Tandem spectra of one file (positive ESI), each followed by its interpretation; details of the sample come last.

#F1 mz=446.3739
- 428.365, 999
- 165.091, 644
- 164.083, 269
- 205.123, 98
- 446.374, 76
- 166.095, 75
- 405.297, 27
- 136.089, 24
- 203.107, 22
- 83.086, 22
Best formula C27H47N3O2 as [M+H]+; not identified further. It comes off at 645 s.
Peaks: m/z 446.374 C27H48N3O2+ precursor; m/z 428.365 C27H46N3O+ loss of H2O; m/z 205.123 C13H17O2+; m/z 165.091 C10H13O2+; m/z 164.083 C10H12O2+•

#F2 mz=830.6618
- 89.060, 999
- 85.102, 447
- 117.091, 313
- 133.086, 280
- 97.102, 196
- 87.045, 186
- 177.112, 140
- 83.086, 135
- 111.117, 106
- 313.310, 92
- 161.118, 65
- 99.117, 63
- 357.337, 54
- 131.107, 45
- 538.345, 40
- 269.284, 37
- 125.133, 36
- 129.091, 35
Likely formula C43H88O13 ([M+NH4]+, ion C43H92NO13+). Class: Organooxygen compounds. It comes off at 656 s.
Peaks: m/z 357.337 C22H45O3+; m/z 313.310 C20H41O2+; m/z 177.112 C8H17O4+; m/z 161.118 C8H17O3+; m/z 133.086 C6H13O3+; m/z 131.107 C7H15O2+; m/z 117.091 C6H13O2+; m/z 111.117 C8H15+; m/z 99.117 C7H15+; m/z 97.102 C7H13+; m/z 89.060 C4H9O2+; m/z 87.045 C4H7O2+; m/z 85.102 C6H13+; m/z 83.086 C6H11+

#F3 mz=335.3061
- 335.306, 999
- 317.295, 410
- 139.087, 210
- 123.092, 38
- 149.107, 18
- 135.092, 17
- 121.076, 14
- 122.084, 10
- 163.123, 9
Ion formula probably C21H39N2O+. It comes off at 645 s.
Peaks: m/z 335.306 C21H39N2O+ precursor; m/z 317.295 C21H37N2+ loss of H2O; m/z 149.107 C9H13N2+; m/z 139.087 C7H11N2O+; m/z 135.092 C8H11N2+; m/z 123.092 C7H11N2+

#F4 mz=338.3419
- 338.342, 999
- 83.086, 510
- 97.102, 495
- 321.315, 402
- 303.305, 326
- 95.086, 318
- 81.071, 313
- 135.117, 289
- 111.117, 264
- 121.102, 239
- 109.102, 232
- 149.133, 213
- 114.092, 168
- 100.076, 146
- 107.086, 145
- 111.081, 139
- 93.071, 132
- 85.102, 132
Likely formula C22H43NO ([M+H]+, ion C22H44NO+). Class: Fatty Acyls. It comes off at 658 s.
Peaks: m/z 338.342 C22H44NO+ precursor; m/z 321.315 C22H41O+ loss of NH3; m/z 303.305 C22H39+ loss of H2O + NH3; m/z 149.133 C11H17+; m/z 135.117 C10H15+; m/z 121.102 C9H13+; m/z 114.092 C6H12NO+; m/z 111.117 C8H15+; m/z 111.081 C7H11O+; m/z 109.102 C8H13+; m/z 107.086 C8H11+; m/z 100.076 C5H10NO+; m/z 97.102 C7H13+; m/z 95.086 C7H11+; m/z 93.071 C7H9+; m/z 85.102 C6H13+; m/z 83.086 C6H11+; m/z 81.071 C6H9+

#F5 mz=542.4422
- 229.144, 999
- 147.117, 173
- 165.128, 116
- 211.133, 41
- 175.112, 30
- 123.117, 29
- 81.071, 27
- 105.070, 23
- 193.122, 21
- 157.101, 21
Ion formula probably C31H60NO6+. It comes off at 653 s.
Peaks: m/z 229.144 C12H21O4+; m/z 211.133 C12H19O3+; m/z 165.128 C11H17O+; m/z 147.117 C11H15+

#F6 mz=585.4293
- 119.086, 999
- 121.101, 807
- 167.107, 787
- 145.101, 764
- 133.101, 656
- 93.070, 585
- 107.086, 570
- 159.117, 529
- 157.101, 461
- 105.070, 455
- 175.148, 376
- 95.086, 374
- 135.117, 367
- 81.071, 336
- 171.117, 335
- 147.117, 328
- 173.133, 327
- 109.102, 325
Level 3: C40H56O3 | [M+H]+ | Antheraxanthin or isomer | CC(C=CC=C(C)C=CC1=C(C)CC(O)CC1(C)C)=CC=CC=C(C)C=CC=C(C)C=CC12OC1(C)CC(O)CC2(C)C. (Prenol lipids). It comes off at 648 s.
Peaks: m/z 175.148 C13H19+; m/z 173.133 C13H17+; m/z 171.117 C13H15+; m/z 159.117 C12H15+; m/z 157.101 C12H13+; m/z 147.117 C11H15+; m/z 145.101 C11H13+; m/z 135.117 C10H15+; m/z 133.101 C10H13+; m/z 121.101 C9H13+; m/z 119.086 C9H11+; m/z 109.102 C8H13+; m/z 107.086 C8H11+; m/z 105.070 C8H9+; m/z 95.086 C7H11+; m/z 93.070 C7H9+

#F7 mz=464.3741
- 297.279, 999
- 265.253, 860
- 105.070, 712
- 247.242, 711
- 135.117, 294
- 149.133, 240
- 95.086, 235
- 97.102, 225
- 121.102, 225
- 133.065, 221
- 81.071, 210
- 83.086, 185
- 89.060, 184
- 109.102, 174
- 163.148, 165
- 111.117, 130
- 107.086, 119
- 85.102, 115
Composition C28H50NO4+; not identified further. It comes off at 658 s.
Peaks: m/z 297.279 C19H37O2+; m/z 265.253 C18H33O+; m/z 247.242 C18H31+; m/z 163.148 C12H19+; m/z 149.133 C11H17+; m/z 135.117 C10H15+; m/z 133.065 C9H9O+; m/z 121.102 C9H13+; m/z 111.117 C8H15+; m/z 109.102 C8H13+; m/z 107.086 C8H11+; m/z 105.070 C8H9+; m/z 97.102 C7H13+; m/z 95.086 C7H11+; m/z 85.102 C6H13+; m/z 83.086 C6H11+; m/z 81.071 C6H9+

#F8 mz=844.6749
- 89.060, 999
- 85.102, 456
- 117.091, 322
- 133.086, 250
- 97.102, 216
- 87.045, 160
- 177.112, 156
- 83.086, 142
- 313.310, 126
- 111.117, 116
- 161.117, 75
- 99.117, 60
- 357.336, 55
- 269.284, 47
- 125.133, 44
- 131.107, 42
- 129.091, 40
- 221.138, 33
Likely formula C44H90O13 ([M+NH4]+, ion C44H94NO13+). It comes off at 663 s.
Possible structures for C44H90O13 [M+NH4]+ (probability): CCCCCCCCCCCCCCOCC(C)OCC(C)OCC(C)OCC(C)OCC(C)OCC(C)OCCOCCOCCOCCOCCOCCO (11%); other (89%)
Peaks: m/z 357.336 C22H45O3+; m/z 313.310 C20H41O2+; m/z 269.284 C18H37O+; m/z 161.117 C8H17O3+; m/z 131.107 C7H15O2+; m/z 129.091 C7H13O2+; m/z 125.133 C9H17+; m/z 117.091 C6H13O2+; m/z 111.117 C8H15+; m/z 99.117 C7H15+; m/z 97.102 C7H13+; m/z 87.045 C4H7O2+; m/z 85.102 C6H13+; m/z 83.086 C6H11+

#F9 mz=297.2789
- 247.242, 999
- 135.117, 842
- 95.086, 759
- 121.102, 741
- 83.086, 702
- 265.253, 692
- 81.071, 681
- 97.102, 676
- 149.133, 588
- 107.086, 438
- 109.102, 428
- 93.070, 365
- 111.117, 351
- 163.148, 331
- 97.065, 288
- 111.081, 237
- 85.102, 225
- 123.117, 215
Composition C19H37O2+; not identified further. It comes off at 655 s.
Peaks: m/z 265.253 C18H33O+ loss of CH4O; m/z 247.242 C18H31+ loss of CH6O2; m/z 163.148 C12H19+; m/z 149.133 C11H17+; m/z 135.117 C10H15+; m/z 123.117 C9H15+; m/z 121.102 C9H13+; m/z 111.117 C8H15+; m/z 111.081 C7H11O+; m/z 109.102 C8H13+; m/z 107.086 C8H11+; m/z 97.102 C7H13+; m/z 97.065 C6H9O+; m/z 95.086 C7H11+; m/z 93.070 C7H9+; m/z 85.102 C6H13+; m/z 83.086 C6H11+; m/z 81.071 C6H9+

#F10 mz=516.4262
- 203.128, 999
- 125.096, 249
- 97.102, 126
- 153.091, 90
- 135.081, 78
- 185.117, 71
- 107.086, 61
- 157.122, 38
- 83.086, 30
Likely formula C29H54O6 ([M+NH4]+, ion C29H58NO6+). Class: Fatty Acyls. It comes off at 661 s.
Peaks: m/z 203.128 C10H19O4+; m/z 185.117 C10H17O3+; m/z 153.091 C9H13O2+; m/z 135.081 C9H11O+; m/z 125.096 C8H13O+; m/z 107.086 C8H11+; m/z 97.102 C7H13+

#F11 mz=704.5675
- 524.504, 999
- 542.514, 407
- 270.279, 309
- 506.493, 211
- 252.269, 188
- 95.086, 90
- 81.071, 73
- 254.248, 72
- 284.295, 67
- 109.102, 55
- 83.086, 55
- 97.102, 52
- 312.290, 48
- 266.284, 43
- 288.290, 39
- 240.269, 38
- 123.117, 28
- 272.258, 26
Likely formula C39H77NO9 ([M+H]+, ion C39H78NO9+). Class: Sphingolipids. It comes off at 664 s.
Peaks: m/z 542.514 C33H68NO4+; m/z 524.504 C33H66NO3+; m/z 506.493 C33H64NO2+; m/z 312.290 C19H38NO2+; m/z 284.295 C18H38NO+; m/z 270.279 C17H36NO+; m/z 266.284 C18H36N+; m/z 254.248 C16H32NO+; m/z 252.269 C17H34N+; m/z 109.102 C8H13+; m/z 97.102 C7H13+; m/z 95.086 C7H11+; m/z 83.086 C6H11+; m/z 81.071 C6H9+

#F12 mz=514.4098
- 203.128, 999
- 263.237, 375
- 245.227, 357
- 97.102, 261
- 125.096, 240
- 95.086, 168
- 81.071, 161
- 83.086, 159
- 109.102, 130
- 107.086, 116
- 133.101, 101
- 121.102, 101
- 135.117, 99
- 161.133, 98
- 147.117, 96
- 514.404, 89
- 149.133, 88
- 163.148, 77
Likely formula C29H52O6 ([M+NH4]+, ion C29H56NO6+). Class: Fatty Acyls. It comes off at 651 s.
Peaks: m/z 263.237 C18H31O+; m/z 245.227 C18H29+; m/z 203.128 C10H19O4+; m/z 163.148 C12H19+; m/z 161.133 C12H17+; m/z 149.133 C11H17+; m/z 147.117 C11H15+; m/z 135.117 C10H15+; m/z 133.101 C10H13+; m/z 125.096 C8H13O+; m/z 121.102 C9H13+; m/z 109.102 C8H13+; m/z 107.086 C8H11+; m/z 97.102 C7H13+; m/z 95.086 C7H11+; m/z 83.086 C6H11+; m/z 81.071 C6H9+

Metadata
Sample origin: Mus musculus
Mass spectrometer: Q Exactive
Study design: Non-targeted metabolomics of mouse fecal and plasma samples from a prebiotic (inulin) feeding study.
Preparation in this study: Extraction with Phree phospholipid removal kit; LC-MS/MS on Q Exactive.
Treatment: inulin prebiotic
Material: feces
Extract: Phree phospholipid removal kit
Dataset: Plasma and Fecal Samples
MassIVE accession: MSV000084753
